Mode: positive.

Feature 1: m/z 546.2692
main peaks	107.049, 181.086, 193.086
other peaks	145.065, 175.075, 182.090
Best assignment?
No annotation. tR 10.4 min. Collision energy 30.

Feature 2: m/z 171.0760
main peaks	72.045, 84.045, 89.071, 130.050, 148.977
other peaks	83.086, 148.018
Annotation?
Composition C7H11N2O3+; not identified further. tR 10.4 min. Collision energy 30.
Structure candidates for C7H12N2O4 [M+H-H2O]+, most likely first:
  Aceglutamide, CC(=O)NC(CCC(N)=O)C(=O)O: 0.30
  not listed: 0.70

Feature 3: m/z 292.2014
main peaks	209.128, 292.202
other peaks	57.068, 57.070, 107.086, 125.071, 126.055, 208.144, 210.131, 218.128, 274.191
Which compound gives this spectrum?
Likely formula C16H25N3O2 ([M+H]+, ion C16H26N3O2+). Likely class: Organonitrogen compounds. tR 10.5 min. Collision energy 30.

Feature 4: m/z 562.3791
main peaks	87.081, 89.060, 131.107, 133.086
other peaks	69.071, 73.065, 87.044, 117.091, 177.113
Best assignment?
Likely formula C25H52O12 ([M+NH4]+, ion C25H56NO12+). Likely class: Organooxygen compounds. tR 10.5 min. Collision energy 30.
Structure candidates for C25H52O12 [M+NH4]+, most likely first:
  CCCOCCOCCOCCOCCOCCOCCOCCOCCOCCOCCOCCO: 0.43
  CC(C)OCCOCCOCCOCCOCCOCCOCCOCCOCCOCCOCCO: 0.24
  not listed: 0.33

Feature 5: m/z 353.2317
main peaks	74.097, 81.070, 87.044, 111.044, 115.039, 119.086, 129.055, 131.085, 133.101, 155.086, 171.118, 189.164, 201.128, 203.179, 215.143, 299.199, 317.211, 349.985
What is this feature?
Composition C20H33O5+; not identified further. tR 10.5 min. Collision energy 30.
Structure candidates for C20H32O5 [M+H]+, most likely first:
  PGI2, CCCCCC(O)C=CC1C(O)CC2OC(=CCCCC(=O)O)CC21: 0.39
  15-keto Prostaglandin E1, CCCCCC(=O)C=CC1C(O)CC(=O)C1CCCCCCC(=O)O: 0.04
  not listed: 0.57

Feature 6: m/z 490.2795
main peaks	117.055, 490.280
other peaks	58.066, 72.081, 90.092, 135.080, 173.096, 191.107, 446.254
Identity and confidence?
The ion is best explained as C27H40NO7+. tR 10.6 min. Collision energy 30.

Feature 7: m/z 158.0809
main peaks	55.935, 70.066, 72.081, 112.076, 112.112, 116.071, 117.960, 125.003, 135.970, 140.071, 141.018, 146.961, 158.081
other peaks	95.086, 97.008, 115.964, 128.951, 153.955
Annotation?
Composition C7H12NO3+; not identified further. tR 10.6 min. Collision energy 30.
Structure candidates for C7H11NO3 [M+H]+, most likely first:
  N-acetylproline, CC(=O)N1CCCC1C(=O)O: 0.21
  not listed: 0.79

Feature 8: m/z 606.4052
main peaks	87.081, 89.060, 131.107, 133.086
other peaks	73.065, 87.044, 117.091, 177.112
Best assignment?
Likely formula C27H56O13 ([M+NH4]+, ion C27H60NO13+). Likely class: Organooxygen compounds. tR 10.6 min. Collision energy 30.
Structure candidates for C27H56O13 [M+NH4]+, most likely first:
  CCCOCCOCCOCCOCCOCCOCCOCCOCCOCCOCCOCCOCCO: 0.28
  CC(C)OCCOCCOCCOCCOCCOCCOCCOCCOCCOCCOCCOCCO: 0.24
  not listed: 0.48

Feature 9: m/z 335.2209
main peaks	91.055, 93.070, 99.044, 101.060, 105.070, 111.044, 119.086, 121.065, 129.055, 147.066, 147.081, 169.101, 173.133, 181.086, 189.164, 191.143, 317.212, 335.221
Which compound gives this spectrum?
Composition C20H31O4+; not identified further. tR 10.6 min. Collision energy 30.

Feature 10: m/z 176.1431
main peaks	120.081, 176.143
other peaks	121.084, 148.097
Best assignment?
Composition C12H18N+; not identified further. tR 10.6 min. Collision energy 30.

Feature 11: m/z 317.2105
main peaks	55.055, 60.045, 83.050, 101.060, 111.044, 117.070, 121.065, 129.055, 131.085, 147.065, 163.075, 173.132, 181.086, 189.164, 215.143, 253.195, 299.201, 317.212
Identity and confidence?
Composition C20H29O3+; not identified further. tR 10.7 min. Collision energy 30.
Structure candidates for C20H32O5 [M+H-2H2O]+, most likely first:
  PGI2, CCCCCC(O)C=CC1C(O)CC2OC(=CCCCC(=O)O)CC21: 0.30
  not listed: 0.70

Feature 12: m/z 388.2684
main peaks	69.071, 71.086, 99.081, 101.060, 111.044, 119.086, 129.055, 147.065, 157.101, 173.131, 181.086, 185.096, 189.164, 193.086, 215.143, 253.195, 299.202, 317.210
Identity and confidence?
Likely formula C20H34O6 ([M+NH4]+, ion C20H38NO6+). tR 10.7 min. Collision energy 30.
Structure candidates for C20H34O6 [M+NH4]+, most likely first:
  6-keto-PGF1a, CCCCCC(O)C=CC1C(O)CC(O)C1CC(=O)CCCCC(=O)O: 0.26
  not listed: 0.74

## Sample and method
Source: Mus musculus
Acquired on: Thermo Q Exactive Orbitrap
Strain: C57BL/6
Method: positive mode
Material: kidney
Time: day 21 after surgery
Treatment: unilateral ischemia-reperfusion (UIR)
Title: The metabolomic resetting effect of FG4592 in AKI to CKD transition-day 21
Accession: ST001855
